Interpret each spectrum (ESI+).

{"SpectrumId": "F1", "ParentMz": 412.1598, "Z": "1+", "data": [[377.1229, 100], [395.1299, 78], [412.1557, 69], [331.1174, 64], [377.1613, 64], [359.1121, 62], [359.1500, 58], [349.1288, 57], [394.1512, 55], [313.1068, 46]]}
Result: Unknown. Retention time: 4.1 min.

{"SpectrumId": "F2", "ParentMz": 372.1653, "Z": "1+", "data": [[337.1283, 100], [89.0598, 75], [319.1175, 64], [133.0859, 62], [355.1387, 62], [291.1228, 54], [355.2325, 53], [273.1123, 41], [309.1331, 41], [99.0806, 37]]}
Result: Likely formula C17H22O8 ([M+NH4]+, ion C17H26NO8+). Confidence 0.98. Retention time: 4.2 min.
Peaks: 89.0598 C4H9O2+; 99.0806 C6H11O+; 133.0859 C6H13O3+; 273.1123 C16H17O4+ (loss of CH9NO4); 291.1228 C16H19O5+ (loss of CH7NO3); 309.1331 C16H21O6+ (loss of CH5NO2); 319.1175 C17H19O6+ (loss of 2 H2O + NH3); 337.1283 C17H21O7+ (loss of H2O + NH3); 355.1387 C17H23O8+ (loss of NH3)

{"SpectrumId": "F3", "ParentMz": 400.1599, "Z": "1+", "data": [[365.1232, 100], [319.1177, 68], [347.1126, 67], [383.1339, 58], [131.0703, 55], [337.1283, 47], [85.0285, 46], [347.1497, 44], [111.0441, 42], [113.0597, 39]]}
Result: Ion formula C18H26NO9+; adduct and structure open. Confidence 1.00. Retention time: 4.1 min.
Peaks: 85.0285 C4H5O2+; 111.0441 C6H7O2+; 113.0597 C6H9O2+; 131.0703 C6H11O3+; 319.1177 C17H19O6+ (loss of CH7NO3); 337.1283 C17H21O7+ (loss of CH5NO2); 347.1126 C18H19O7+ (loss of 2 H2O + NH3); 365.1232 C18H21O8+ (loss of H2O + NH3); 383.1339 C18H23O9+ (loss of NH3)

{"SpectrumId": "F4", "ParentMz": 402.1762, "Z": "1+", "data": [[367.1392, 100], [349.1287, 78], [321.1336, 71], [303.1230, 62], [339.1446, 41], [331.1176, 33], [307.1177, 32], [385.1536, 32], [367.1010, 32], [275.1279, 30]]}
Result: Likely formula C18H24O9 ([M+NH4]+, ion C18H28NO9+). Confidence 0.98. Retention time: 4.3 min.
Peaks: 275.1279 C16H19O4+ (loss of C2H9NO5); 303.1230 C17H19O5+ (loss of CH9NO4); 307.1177 C16H19O6+ (loss of C2H9NO3); 321.1336 C17H21O6+ (loss of CH7NO3); 331.1176 C18H19O6+ (loss of H9NO3); 339.1446 C17H23O7+ (loss of CH5NO2); 349.1287 C18H21O7+ (loss of 2 H2O + NH3); 367.1392 C18H23O8+ (loss of H2O + NH3)

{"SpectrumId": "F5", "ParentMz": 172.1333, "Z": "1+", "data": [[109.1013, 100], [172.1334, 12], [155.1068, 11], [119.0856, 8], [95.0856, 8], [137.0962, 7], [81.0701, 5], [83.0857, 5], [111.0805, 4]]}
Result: Likely formula C9H14O2 ([M+NH4]+, ion C9H18NO2+). Confidence 0.83. Retention time: 4.2 min.
Peaks: 81.0701 C6H9+ (loss of C3H9NO2); 83.0857 C6H11+ (loss of C3H7NO2); 95.0856 C7H11+ (loss of C2H7NO2); 109.1013 C8H13+ (loss of CH5NO2); 111.0805 C7H11O+ (loss of C2H7NO); 119.0856 C9H11+ (loss of 2 H2O + NH3); 137.0962 C9H13O+ (loss of H2O + NH3); 155.1068 C9H15O2+ (loss of NH3); 172.1334 C9H18NO2+ (precursor)

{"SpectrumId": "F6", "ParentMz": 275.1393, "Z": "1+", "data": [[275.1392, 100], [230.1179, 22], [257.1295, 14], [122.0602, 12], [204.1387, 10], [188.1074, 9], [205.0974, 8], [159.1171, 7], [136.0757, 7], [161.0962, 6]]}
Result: Ion formula C15H19N2O3+; adduct and structure open. Confidence 1.00. Retention time: 4.3 min.
Peaks: 122.0602 C7H8NO+ (loss of C8H11NO2); 136.0757 C8H10NO+ (loss of C7H9NO2); 159.1171 C12H15+ (loss of C3H4N2O3); 161.0962 C11H13O+ (loss of C4H6N2O2); 188.1074 C12H14NO+ (loss of C3H5NO2); 204.1387 C13H18NO+ (loss of C2HNO2); 205.0974 C11H13N2O2+ (loss of C4H6O); 230.1179 C14H16NO2+ (loss of CH3NO); 257.1295 C15H17N2O2+ (loss of H2O); 275.1392 C15H19N2O3+ (precursor)

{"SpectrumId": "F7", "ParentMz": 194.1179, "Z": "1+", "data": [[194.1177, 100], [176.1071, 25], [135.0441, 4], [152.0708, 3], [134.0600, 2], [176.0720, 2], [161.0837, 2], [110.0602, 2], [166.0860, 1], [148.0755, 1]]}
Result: Likely formula C11H15NO2 ([M+H]+, ion C11H16NO2+). Confidence 0.88. Retention time: 4.3 min.
Peaks: 110.0602 C6H8NO+ (loss of C5H8O); 134.0600 C8H8NO+ (loss of C3H8O); 135.0441 C8H7O2+ (loss of C3H9N); 148.0755 C9H10NO+ (loss of C2H6O); 152.0708 C8H10NO2+ (loss of C3H6); 166.0860 C9H12NO2+ (loss of C2H4); 176.1071 C11H14NO+ (loss of H2O); 194.1177 C11H16NO2+ (precursor)

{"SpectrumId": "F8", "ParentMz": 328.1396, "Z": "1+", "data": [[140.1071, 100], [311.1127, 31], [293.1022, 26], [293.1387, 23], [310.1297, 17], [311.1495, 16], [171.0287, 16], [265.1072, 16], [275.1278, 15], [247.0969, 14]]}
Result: Ion formula C15H22NO7+; adduct and structure open. Confidence 1.00. Retention time: 4.2 min.
Peaks: 140.1071 C8H14NO+ (loss of C7H8O6); 171.0287 C7H7O5+ (loss of C8H15NO2); 247.0969 C14H15O4+ (loss of CH7NO3); 265.1072 C14H17O5+ (loss of CH5NO2); 293.1022 C15H17O6+ (loss of H2O + NH3); 311.1127 C15H19O7+ (loss of NH3)

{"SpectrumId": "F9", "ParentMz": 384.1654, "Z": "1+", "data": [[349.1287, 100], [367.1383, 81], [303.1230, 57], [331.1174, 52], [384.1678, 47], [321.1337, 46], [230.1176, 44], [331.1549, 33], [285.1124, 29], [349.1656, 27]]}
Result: Ion formula C18H26NO8+; adduct and structure open. Confidence 1.00. Retention time: 4.3 min.
Peaks: 230.1176 C14H16NO2+ (loss of C4H10O6); 285.1124 C17H17O4+ (loss of CH9NO4); 303.1230 C17H19O5+ (loss of CH7NO3); 321.1337 C17H21O6+ (loss of CH5NO2); 331.1174 C18H19O6+ (loss of 2 H2O + NH3); 349.1287 C18H21O7+ (loss of H2O + NH3); 367.1383 C18H23O8+ (loss of NH3); 384.1678 C18H26NO8+ (precursor)

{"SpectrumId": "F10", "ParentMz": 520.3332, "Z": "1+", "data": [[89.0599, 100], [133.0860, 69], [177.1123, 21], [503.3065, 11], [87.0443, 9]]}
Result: Level 2: undecaethylene glycol | C22H46O12 | [M+NH4]+ | OCCOCCOCCOCCOCCOCCOCCOCCOCCOCCOCCO. Retention time: 4.3 min.
Peaks: 87.0443 C4H7O2+; 89.0599 C4H9O2+ from *CCOCCO; 133.0860 C6H13O3+ from *CCOCCOCCO; 177.1123 C8H17O4+ from *CCOCCOCCOCCO; 503.3065 C22H47O12+ (loss of NH3)

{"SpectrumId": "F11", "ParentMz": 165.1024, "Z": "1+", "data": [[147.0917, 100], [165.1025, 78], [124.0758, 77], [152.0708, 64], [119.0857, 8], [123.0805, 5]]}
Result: Ion formula C9H13N2O+; adduct and structure open. Class: Pyridines and derivatives. Confidence 1.00. Retention time: 4.2 min.
Peaks: 124.0758 C7H10NO+ (loss of C2H3N); 147.0917 C9H11N2+ (loss of H2O); 165.1025 C9H13N2O+ (precursor)

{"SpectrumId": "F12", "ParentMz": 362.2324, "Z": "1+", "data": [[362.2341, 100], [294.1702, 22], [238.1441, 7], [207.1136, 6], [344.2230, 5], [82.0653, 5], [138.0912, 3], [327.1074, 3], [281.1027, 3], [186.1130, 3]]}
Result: Likely formula C21H31NO4 ([M+H]+, ion C21H32NO4+). Confidence 0.80. Retention time: 4.1 min.
Peaks: 82.0653 C5H8N+; 138.0912 C8H12NO+; 186.1130 C9H16NO3+ (loss of C12H16O); 238.1441 C13H20NO3+ (loss of C8H12O); 294.1702 C16H24NO4+ (loss of C5H8); 344.2230 C21H30NO3+ (loss of H2O); 362.2341 C21H32NO4+ (precursor)

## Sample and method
Source given for the study: environmental samples
Acquired on: Q Exactive
Study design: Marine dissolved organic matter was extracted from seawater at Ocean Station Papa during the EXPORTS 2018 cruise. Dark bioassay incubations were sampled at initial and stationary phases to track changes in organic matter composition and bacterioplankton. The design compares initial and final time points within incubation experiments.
Sample metadata: extract: PPL solid-phase extraction, methanol eluate; time: initial; setting: dark incubation experiment; material: seawater dissolved organic matter extract
Dataset: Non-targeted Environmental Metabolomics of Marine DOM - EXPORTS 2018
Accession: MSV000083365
